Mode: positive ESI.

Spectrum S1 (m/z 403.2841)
385.2741 (11, C25H37O3+), 367.2656 (43), 353.2493 (44, C24H33O2+), 335.2373 (100, C24H31O+), 325.2154 (8, C22H29O2+), 317.2256 (63, C24H29+), 311.1999 (10), 285.1843 (23, C19H25O2+), 259.1703 (9, C17H23O2+), 253.1584 (44), 235.1481 (42), 227.1433 (29, C16H19O+), 225.1638 (23, C17H21+), 209.1327 (26, C16H17+), 199.1485 (23, C15H19+), 185.1325 (8, C14H17+), 183.1169 (10, C14H15+), 157.1018 (18, C12H13+), 121.1012 (7, C9H13+), 115.0759 (9, C6H11O2+), 95.0856 (26, C7H11+), 93.0700 (9, C7H9+)
Annotation?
Ion formula C25H39O4+; adduct and structure open. Class: Steroids and steroid derivatives. Confidence 0.99. Eluted at 322 s.

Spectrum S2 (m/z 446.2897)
446.2941 (20, precursor), 428.2821 (19), 410.2704 (28, C26H36NO3+), 371.2575 (13, C24H35O3+), 353.2476 (32, C24H33O2+), 335.2366 (54, C24H31O+), 317.2263 (24, C24H29+), 307.2410 (18, C23H31+), 199.1482 (13, C15H19+), 197.1326 (11, C15H17+), 175.1115 (12, C12H15O+), 173.1328 (14, C13H17+), 171.1169 (11, C13H15+), 161.1329 (15, C12H17+), 159.1173 (27, C12H15+), 158.0813 (17, C7H12NO3+), 147.1173 (16, C11H15+), 109.1014 (12, C8H13+), 95.0857 (12, C7H11+), 85.0648 (13, C5H9O+), 81.0700 (13, C6H9+), 76.0396 (100, C2H6NO2+)
Annotation?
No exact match. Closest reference: glycohyocholic acid, CC(CCC(=O)NCC(=O)O)C1CCC2C3C(O)C(O)C4CC(O)CCC4(C)C3CCC12C ([M+H-H2O]+ 448.3057), shifted by -2.0157 (-H2). 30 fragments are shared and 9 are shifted. That gives C26H40NO5+. Eluted at 261 s.

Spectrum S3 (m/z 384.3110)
366.3002 (4), 296.2933 (3), 223.0276 (3), 211.0271 (4), 209.0110 (2), 201.0049 (2), 191.0368 (2), 191.0002 (3), 189.0060 (14), 186.9898 (3), 183.0313 (3), 174.9900 (3), 167.0007 (2), 157.0153 (2), 155.0004 (7), 143.0008 (3), 140.9847 (4), 131.0002 (3), 120.0656 (100, C4H10NO3+), 102.0551 (33, C4H8NO2+), 81.0702 (3), 60.0448 (23, C2H6NO+)
Identity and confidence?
Ion formula C22H42NO4+; adduct and structure open. Class: Carboxylic acids and derivatives. Confidence 1.00. Eluted at 463 s.

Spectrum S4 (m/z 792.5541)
652.5402 (18), 651.5354 (100, C43H71O4+), 341.3056 (14, C21H41O3+), 184.0735 (38, C5H15NO4P+), 145.1012 (13, C11H13+), 131.0856 (23, C10H11+), 119.0856 (21, C9H11+), 117.0700 (20, C9H9+), 109.1014 (22, C8H13+), 105.0700 (21, C8H9+), 97.1013 (16, C7H13+), 95.0856 (48, C7H11+), 93.0700 (34, C7H9+), 91.0542 (39, C7H7+), 85.1013 (23, C6H13+), 83.0856 (14, C6H11+), 81.0701 (40, C6H9+), 79.0545 (27, C6H7+), 71.0858 (36, C5H11+), 69.0703 (12, C5H9+), 67.0547 (27, C5H7+), 57.0704 (37, C4H9+)
Which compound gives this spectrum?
Ion formula C45H79NO8P+; adduct and structure open. Class: Glycerophospholipids. Confidence 1.00. Eluted at 526 s.

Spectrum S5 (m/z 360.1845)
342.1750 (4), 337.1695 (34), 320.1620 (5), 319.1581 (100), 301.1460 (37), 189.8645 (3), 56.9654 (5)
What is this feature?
Unassigned. Eluted at 349 s.

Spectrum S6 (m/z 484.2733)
466.2629 (26, C25H40NO5S+), 448.2526 (9, C25H38NO4S+), 341.2489 (12, C23H33O2+), 323.2369 (27, C23H31O+), 305.2266 (10, C23H29+), 299.2354 (6), 295.2417 (5, C22H31+), 281.2265 (12, C21H29+), 229.1565 (5), 199.1483 (5, C15H19+), 173.1314 (5), 161.1329 (7, C12H17+), 159.1172 (10, C12H15+), 157.1012 (5, C12H13+), 147.1170 (5, C11H15+), 129.1022 (6), 126.0221 (100, C2H8NO3S+), 109.1014 (5, C8H13+), 86.0966 (25, C5H12N+), 84.0807 (6, C5H10N+), 72.0811 (13, C4H10N+), 70.0655 (23, C4H8N+)
What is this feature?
Ion formula probably C25H42NO6S+. Confidence 0.57. Eluted at 204 s.
Structure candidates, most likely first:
- 0.07 CC(CC(=O)NCCS(=O)(=O)O)C1CCC2C3C(O)CC4CC(=O)CCC4(C)C3CCC12C as [M+H]+ (in silico)
- 0.04 CC(CC(=O)NCCS(=O)(=O)O)C1CCC2C3C(O)C(O)C4CC(O)CCC4(C)C3CCC12C as [M+H-H2O]+ (in silico)
- 0.89 none of these

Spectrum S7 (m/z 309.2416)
309.2409 (34, precursor), 277.2162 (100, C18H29O2+), 259.2055 (18, C18H27O+), 241.1950 (13, C18H25+), 177.1275 (13, C12H17O+), 165.1279 (28, C11H17O+), 163.1117 (6, C11H15O+), 151.1122 (12, C10H15O+), 149.1327 (17, C11H17+), 147.1166 (8, C11H15+), 135.1169 (59, C10H15+), 133.1010 (16, C10H13+), 121.1012 (73, C9H13+), 109.1010 (14, C8H13+), 107.0856 (20, C8H11+), 95.0858 (25, C7H11+), 93.0702 (28, C7H9+), 90.9768 (26), 81.0700 (38, C6H9+), 79.0545 (21, C6H7+), 69.0702 (16, C5H9+), 67.0547 (27, C5H7+)
What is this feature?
Ion formula C19H33O3+; adduct and structure open. Class: Fatty Acyls. Confidence 1.00. Eluted at 430 s.

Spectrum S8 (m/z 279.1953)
261.1849 (10, C17H25O2+), 233.1903 (8), 177.1277 (55, C12H17O+), 163.1121 (80, C11H15O+), 151.1120 (55, C10H15O+), 147.0804 (26, C10H11O+), 145.1013 (20, C11H13+), 141.0911 (8, C8H13O2+), 135.1169 (9, C10H15+), 121.0648 (14, C8H9O+), 119.0856 (18, C9H11+), 117.0698 (8, C9H9+), 105.0702 (10, C8H9+), 99.0806 (69, C6H11O+), 95.0857 (23, C7H11+), 93.0700 (15, C7H9+), 91.0544 (14, C7H7+), 81.0701 (25, C6H9+), 80.9480 (15), 79.0544 (19, C6H7+), 71.0859 (100, C5H11+), 67.0547 (13, C5H7+)
What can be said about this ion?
Level 3: related to FA 18:3;O, with -CH4 (-16.0313 Da). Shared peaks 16, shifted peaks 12. That gives C17H26O3 ([M+H]+). The link is tentative. Eluted at 360 s.

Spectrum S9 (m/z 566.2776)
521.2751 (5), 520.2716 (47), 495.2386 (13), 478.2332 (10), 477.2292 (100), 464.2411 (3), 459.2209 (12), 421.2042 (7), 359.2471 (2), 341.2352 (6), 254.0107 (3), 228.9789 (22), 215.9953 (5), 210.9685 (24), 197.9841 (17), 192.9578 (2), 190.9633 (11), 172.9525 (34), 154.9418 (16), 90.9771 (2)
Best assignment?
No annotation. Eluted at 410 s.

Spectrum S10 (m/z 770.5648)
589.4227 (3), 264.2682 (4), 226.9522 (11), 189.8672 (3), 184.0735 (100, C5H15NO4P+), 161.9437 (3), 158.9647 (5), 146.9818 (4), 125.0001 (4), 90.9769 (5), 86.0967 (12, C5H12N+), 71.0854 (2)
Annotation?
C43H81NO8P+; most likely C43H80NO8P as [M+H]+. No structure assigned. Class: Glycerophospholipids. Confidence 0.95. Eluted at 497 s.

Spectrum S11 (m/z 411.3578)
411.3593 (59, precursor), 395.4007 (2), 324.3258 (10, C21H42NO+), 322.3093 (2), 147.1131 (26, C6H15N2O2+), 130.0865 (45, C6H12NO2+), 129.1024 (64, C6H13N2O+), 101.1076 (2), 84.0810 (100, C5H10N+), 72.0812 (4)
Identity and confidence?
C24H47N2O3+; most likely C24H46N2O3 as [M+H]+. No structure assigned. Class: Carboxylic acids and derivatives. Confidence 0.99. Eluted at 368 s.

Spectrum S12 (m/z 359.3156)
341.3059 (100, C21H41O3+), 267.2685 (10, C18H35O+), 264.2702 (7), 184.8888 (23), 184.0733 (8), 163.0750 (8), 151.1479 (7, C11H19+), 123.1169 (20, C9H15+), 111.1167 (6, C8H15+), 109.1015 (29, C8H13+), 97.1013 (41, C7H13+), 95.0855 (62, C7H11+), 85.1012 (53, C6H13+), 83.0857 (23, C6H11+), 81.0700 (38, C6H9+), 75.0443 (5, C3H7O2+), 71.0858 (75, C5H11+), 69.0702 (29, C5H9+), 67.0547 (21, C5H7+), 61.0921 (5), 57.0704 (85, C4H9+), 55.0548 (5, C4H7+)
Which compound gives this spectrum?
[M+H]+ of MG 18:0, C21H42O4; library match, given at the level the spectrum supports. The spectrum gives chain length, not branching or attachment site. Class: monoacylglycerol. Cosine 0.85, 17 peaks. Eluted at 502 s.

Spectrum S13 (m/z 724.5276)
364.2611 (64, C18H39NO4P+), 361.2742 (100, C23H37O3+), 266.2844 (41, C18H36N+), 203.1795 (15, C15H23+), 145.1016 (10, C11H13+), 135.1168 (10, C10H15+), 129.0547 (11, C6H9O3+), 121.1008 (23, C9H13+), 119.0857 (32, C9H11+), 117.0700 (15, C9H9+), 109.1011 (12, C8H13+), 107.0857 (23, C8H11+), 105.0700 (12, C8H9+), 97.0650 (14, C6H9O+), 95.0856 (29, C7H11+), 93.0701 (44, C7H9+), 91.0542 (29, C7H7+), 83.0857 (14, C6H11+), 81.0701 (24, C6H9+), 79.0545 (11, C6H7+), 69.0703 (27, C5H9+), 67.0546 (31, C5H7+)
What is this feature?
Ion formula C41H75NO7P+; adduct and structure open. Class: Glycerophospholipids. Confidence 1.00. Eluted at 444 s.

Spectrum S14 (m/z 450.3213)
415.3043 (11), 414.3009 (100, C26H40NO3+), 339.2686 (36, C24H35O+), 321.2575 (21, C24H33+), 229.1588 (9, C16H21O+), 215.1797 (18, C16H23+), 211.1485 (8, C16H19+), 203.1433 (9, C14H19O+), 201.1638 (9, C15H21+), 187.1485 (6, C14H19+), 175.1487 (7, C13H19+), 161.1329 (10, C12H17+), 159.1175 (10, C12H15+), 158.0822 (11, C7H12NO3+), 149.1328 (7, C11H17+), 147.1169 (9, C11H15+), 135.1170 (11, C10H15+), 121.1015 (10, C9H13+), 107.0858 (10, C8H11+), 95.0856 (7, C7H11+), 81.0701 (7, C6H9+), 76.0396 (31, C2H6NO2+)
Best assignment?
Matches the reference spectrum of Glycoursodeoxycholic acid. Formula C26H43NO5, ion [M+H]+, structure CC(CCC(=O)NCC(=O)O)C1CCC2C3C(O)CC4CC(O)CCC4(C)C3CCC12C. Alternative with the same formula: glycodeoxycholic acid (CC(CCC(=O)NCC(=O)O)C1CCC2C3CCC4CC(O)CCC4(C)C3CC(O)C12C). Belongs to Lipids and lipid-like molecules / Steroids and steroid derivatives. Eluted at 310 s.

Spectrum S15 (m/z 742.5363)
602.5247 (19), 601.5197 (100, C39H69O4+), 264.2686 (32, C18H34N+), 184.0734 (28, C5H15NO4P+), 138.0552 (9, C7H8NO2+), 135.1165 (7, C10H15+), 126.0552 (9, C6H8NO2+), 123.1171 (8, C9H15+), 121.1014 (9, C9H13+), 109.1013 (18, C8H13+), 107.0856 (20, C8H11+), 97.1013 (8, C7H13+), 95.0856 (46, C7H11+), 93.0699 (24, C7H9+), 85.1013 (11, C6H13+), 83.0857 (8, C6H11+), 81.0701 (42, C6H9+), 79.0544 (18, C6H7+), 71.0858 (10, C5H11+), 69.0702 (9, C5H9+), 67.0546 (32, C5H7+), 57.0705 (25, C4H9+)
Which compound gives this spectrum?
Ion formula C41H77NO8P+; adduct and structure open. Class: Glycerophospholipids. Confidence 1.00. Eluted at 505 s.

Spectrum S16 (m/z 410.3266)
358.2828 (11), 357.2793 (100, C24H37O2+), 339.2685 (12, C24H35O+), 321.2578 (6, C24H33+), 247.1693 (6), 243.2108 (6), 229.1953 (4), 221.1539 (6, C14H21O2+), 215.1798 (11, C16H23+), 195.1383 (6, C12H19O2+), 175.1482 (7, C13H19+), 161.1327 (7, C12H17+), 149.1326 (5, C11H17+), 147.1167 (6, C11H15+), 135.1168 (9, C10H15+), 129.1024 (6), 121.1012 (5, C9H13+), 109.1013 (5, C8H13+), 107.0857 (6, C8H11+), 95.0857 (7, C7H11+), 84.0809 (10), 81.0701 (7, C6H9+)
Which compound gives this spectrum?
Ion formula C24H44NO4+; adduct and structure open. Class: Steroids and steroid derivatives. Confidence 1.00. Eluted at 346 s.

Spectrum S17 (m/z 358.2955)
340.2857 (12, C20H38NO3+), 335.1880 (3), 317.1789 (15), 120.0656 (100, C4H10NO3+), 102.0551 (26, C4H8NO2+), 95.0857 (3), 90.9765 (2), 71.0859 (2), 60.0448 (27, C2H6NO+), 57.0704 (5, C4H9+)
Best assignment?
Ion formula C20H40NO4+; adduct and structure open. Class: Carboxylic acids and derivatives. Confidence 1.00. Eluted at 451 s.

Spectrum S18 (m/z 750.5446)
609.5252 (14, C41H69O3+), 390.2782 (31), 387.2898 (100, C25H39O3+), 364.2610 (24, C18H39NO4P+), 361.2717 (44), 266.2846 (13, C18H36N+), 184.0732 (44, C5H15NO4P+), 121.1011 (26, C9H13+), 119.0857 (27, C9H11+), 109.1013 (26, C8H13+), 107.0859 (15, C8H11+), 105.0699 (24, C8H9+), 95.0856 (39, C7H11+), 93.0700 (40, C7H9+), 91.0544 (40, C7H7+), 85.1014 (31, C6H13+), 81.0703 (45, C6H9+), 79.0545 (26, C6H7+), 71.0858 (46, C5H11+), 67.0547 (34, C5H7+), 57.0704 (45, C4H9+), 57.0342 (28, C3H5O+)
Annotation?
Ion formula C43H77NO7P+; adduct and structure open. Class: Glycerophospholipids. Confidence 0.99. Eluted at 487 s.

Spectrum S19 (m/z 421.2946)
403.2858 (24, C25H39O4+), 385.2740 (66, C25H37O3+), 367.2634 (100, C25H35O2+), 353.2478 (91, C24H33O2+), 335.2370 (79, C24H31O+), 317.2257 (24, C24H29+), 211.1485 (23, C16H19+), 177.1277 (20, C12H17O+), 175.1121 (25, C12H15O+), 161.1329 (21, C12H17+), 159.1171 (45, C12H15+), 157.1015 (31, C12H13+), 147.1172 (36, C11H15+), 145.1013 (24, C11H13+), 135.1169 (35, C10H15+), 133.1013 (25, C10H13+), 131.0859 (21, C10H11+), 115.0756 (40, C6H11O2+), 107.0856 (25, C8H11+), 95.0856 (47, C7H11+), 93.0700 (21, C7H9+), 81.0702 (37, C6H9+)
Annotation?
C25H41O5+; most likely C25H40O5 as [M+H]+. No structure assigned. Class: Steroids and steroid derivatives. Confidence 0.96. Eluted at 352 s.
Structure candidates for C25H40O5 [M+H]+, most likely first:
- 0.09 COC(=O)CCC(C)C1CCC2C3C(=O)C(O)C4CC(O)CCC4(C)C3CCC12C (in silico)
- 0.08 COC(=O)CCC(C)C1CCC2C3OC(=O)CC4CC(O)CCC4(C)C3CCC12C
- 0.05 COC(=O)CCC(C)C1CCC2C3C(CCC12C)C1(C)CCC(O)CC1(O)C3C=O
- 0.03 COC(=O)CCC(C)C1CCC2C3CCC4CC(O)CCC4(C)C3C(O)C(=O)C12C
- 0.03 COC(=O)CCC(C)C1CCC2C3CC(=O)OC4CC(O)CCC4(C)C3CCC12C
- 0.72 none of these

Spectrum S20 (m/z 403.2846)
385.2735 (53, C25H37O3+), 367.2629 (100, C25H35O2+), 353.2483 (69, C24H33O2+), 335.2366 (81, C24H31O+), 317.2273 (17, C24H29+), 211.1475 (16, C16H19+), 197.1333 (26, C15H17+), 177.1277 (15, C12H17O+), 163.1111 (25, C11H15O+), 161.1328 (29, C12H17+), 159.1169 (52, C12H15+), 157.1017 (44, C12H13+), 147.1169 (36, C11H15+), 145.1016 (34, C11H13+), 135.1170 (29, C10H15+), 133.1008 (30, C10H13+), 115.0754 (32, C6H11O2+), 109.1013 (15), 107.0856 (26, C8H11+), 105.0701 (17, C8H9+), 95.0856 (42, C7H11+), 81.0701 (37)
Best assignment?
[M+H]+ of C25H38O4; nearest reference C12CC(=O)C3CC(=O)CCC3(C)C1CCC1(C)C(C(C)CCC(=O)OC)CCC21, or a close isomer. May be an in-source fragment of S19. Eluted at 352 s.

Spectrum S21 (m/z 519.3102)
484.2734 (7, C25H42NO6S+), 467.2652 (9), 466.2628 (70, C25H40NO5S+), 448.2521 (26, C25H38NO4S+), 341.2480 (15, C23H33O2+), 323.2371 (36), 305.2259 (13), 295.2417 (7, C22H31+), 281.2259 (14, C21H29+), 272.0633 (6), 271.0602 (42), 199.1482 (6, C15H19+), 173.1326 (5, C13H17+), 161.1326 (9, C12H17+), 159.1171 (10, C12H15+), 147.1171 (5, C11H15+), 126.0221 (100, C2H8NO3S+), 120.0809 (5, C8H10N+), 95.0856 (5, C7H11+), 86.0966 (25, C5H12N+), 72.0811 (10, C4H10N+), 70.0655 (23, C4H8N+)
Best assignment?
C25H47N2O7S+; most likely C25H43NO7S as [M+NH4]+. No structure assigned. Class: Steroids and steroid derivatives. Confidence 0.94. Eluted at 204 s.
Structure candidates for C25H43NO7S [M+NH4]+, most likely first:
- 0.15 CC(CC(=O)NCCS(=O)(=O)O)C1CCC2C3C(O)C(O)C4CC(O)CCC4(C)C3CCC12C (in silico)
- 0.05 CC(CC(=O)NCCS(=O)(=O)O)C1CCC2C3C(O)CC4CC(O)CCC4(C)C3CC(O)C12C
- 0.80 none of these

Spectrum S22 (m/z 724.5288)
364.2617 (47, C18H39NO4P+), 362.2778 (10), 361.2751 (100, C23H37O3+), 266.2850 (37, C18H36N+), 203.1796 (7, C15H23+), 171.1169 (8, C13H15+), 157.1014 (7, C12H13+), 133.1014 (10, C10H13+), 131.0858 (8, C10H11+), 129.0551 (7, C6H9O3+), 121.1010 (10, C9H13+), 119.0860 (11, C9H11+), 109.1014 (10, C8H13+), 107.0853 (19, C8H11+), 105.0700 (10, C8H9+), 95.0856 (29, C7H11+), 93.0701 (23, C7H9+), 91.0541 (12, C7H7+), 81.0701 (26, C6H9+), 79.0547 (18, C6H7+), 69.0704 (10, C5H9+), 67.0546 (31, C5H7+)
Identity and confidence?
Ion formula C41H75NO7P+; adduct and structure open. Class: Glycerophospholipids. Confidence 1.00. Eluted at 477 s.

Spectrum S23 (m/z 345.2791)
345.2793 (100, precursor), 203.1793 (15, C15H23+), 189.1639 (18, C14H21+), 175.1484 (25, C13H19+), 161.1328 (33, C12H17+), 149.1327 (14, C11H17+), 147.1171 (29, C11H15+), 145.1014 (18, C11H13+), 135.1169 (27, C10H15+), 133.1013 (40, C10H13+), 131.0854 (15, C10H11+), 123.1170 (14, C9H15+), 121.1012 (37, C9H13+), 119.0857 (28, C9H11+), 109.1014 (24, C8H13+), 107.0857 (21, C8H11+), 105.0700 (20, C8H9+), 95.0856 (38, C7H11+), 93.0700 (21, C7H9+), 91.0543 (19, C7H7+), 81.0701 (37, C6H9+), 67.0546 (26, C5H7+)
Which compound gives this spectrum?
Ion formula C23H37O2+; adduct and structure open. Confidence 1.00. Eluted at 528 s.

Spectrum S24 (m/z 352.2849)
306.9044 (3), 264.2690 (7, C18H34N+), 189.0057 (2), 184.0735 (22), 174.9905 (3), 161.1327 (2, C12H17+), 123.1165 (3, C9H15+), 109.1016 (4, C8H13+), 107.0858 (3, C8H11+), 95.0856 (9, C7H11+), 93.0701 (2, C7H9+), 90.9768 (10), 90.0550 (100, C3H8NO2+), 86.0962 (2, C5H12N+), 81.0701 (11, C6H9+), 80.9481 (11), 71.0858 (3, C5H11+), 69.0703 (3, C5H9+), 67.0546 (6, C5H7+)
Identity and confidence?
Level 3: C21H37NO3 | [M+H]+ | FA 18:2 amide of alanine or isomer. Compound class: N-acyl amide. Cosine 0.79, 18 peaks. Eluted at 459 s.

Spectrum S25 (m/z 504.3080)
364.2963 (6), 363.2906 (100, C23H39O3+), 279.0720 (3), 265.0247 (3), 215.9313 (3), 163.1478 (3), 121.1019 (5, C9H13+), 109.1013 (5, C8H13+), 107.0856 (5, C8H11+), 97.9473 (2), 95.0856 (16, C7H11+), 93.0701 (13, C7H9+), 91.0544 (3), 90.9767 (3), 83.0856 (2), 81.0701 (17, C6H9+), 80.8861 (2), 79.9695 (3), 67.0547 (11, C5H7+), 55.0546 (3)
Which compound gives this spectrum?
LPE 20:3, C25H46NO7P, [M+H]+; lysophosphatidylethanolamine by its class-specific fragments. The chain is known only by its carbons and double bonds. Eluted at 369 s.

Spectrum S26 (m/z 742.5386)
602.5269 (14, C35H73NO4P+), 601.5192 (100, C39H69O4+), 264.2688 (84, C18H34N+), 204.0870 (30, C8H14NO5+), 186.0758 (12, C8H12NO4+), 184.0735 (35, C5H15NO4P+), 144.0656 (13, C6H10NO3+), 138.0551 (14, C7H8NO2+), 135.1165 (13, C10H15+), 126.0553 (34, C6H8NO2+), 123.1171 (12, C9H15+), 121.1015 (14, C9H13+), 109.1015 (27, C8H13+), 107.0857 (13, C8H11+), 97.1013 (10, C7H13+), 95.0856 (59, C7H11+), 93.0700 (14, C7H9+), 83.0857 (25, C6H11+), 81.0701 (65, C6H9+), 79.0545 (11, C6H7+), 69.0703 (28, C5H9+), 67.0547 (33, C5H7+)
What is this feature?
Ion formula C41H77NO8P+; adduct and structure open. Class: Glycerophospholipids. Confidence 1.00. Eluted at 469 s.

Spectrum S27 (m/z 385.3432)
385.3439 (22, precursor), 322.3106 (10, C21H40NO+), 147.1131 (7, C6H15N2O2+), 130.0864 (12, C6H12NO2+), 129.1025 (4), 84.0810 (100, C5H10N+)
Which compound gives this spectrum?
C22H45N2O3+; most likely C22H44N2O3 as [M+H]+. No structure assigned. Class: Carboxylic acids and derivatives. Confidence 0.99. Eluted at 367 s.
Structure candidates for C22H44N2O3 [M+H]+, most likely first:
- 0.18 2-amino-6-(hexadecanoylamino)hexanoic acid, CCCCCCCCCCCCCCCC(=O)NCCCCC(N)C(=O)O
- 0.12 Lys-C16:0, CCCCCCCCCCCCCCCC(=O)NC(CCCCN)C(=O)O
- 0.70 none of these

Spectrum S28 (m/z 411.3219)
377.8040 (8), 322.2743 (32, C20H36NO2+), 321.3116 (8), 305.2230 (9), 295.2837 (10), 294.2782 (99, C19H36NO+), 265.2503 (12), 150.0583 (28), 147.0765 (36, C5H11N2O3+), 141.9584 (11), 129.9873 (11), 124.0708 (7), 121.1009 (14, C9H13+), 112.9998 (15), 109.1012 (8, C8H13+), 104.0530 (9), 97.1014 (11, C7H13+), 95.0856 (11, C7H11+), 90.9767 (14), 90.0551 (100, C3H8NO2+), 81.0699 (12, C6H9+), 69.0702 (8, C5H9+)
Which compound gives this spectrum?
C23H43N2O4+; most likely C23H42N2O4 as [M+H]+. No structure assigned. Class: Carboxylic acids and derivatives. Confidence 0.90. Eluted at 453 s.
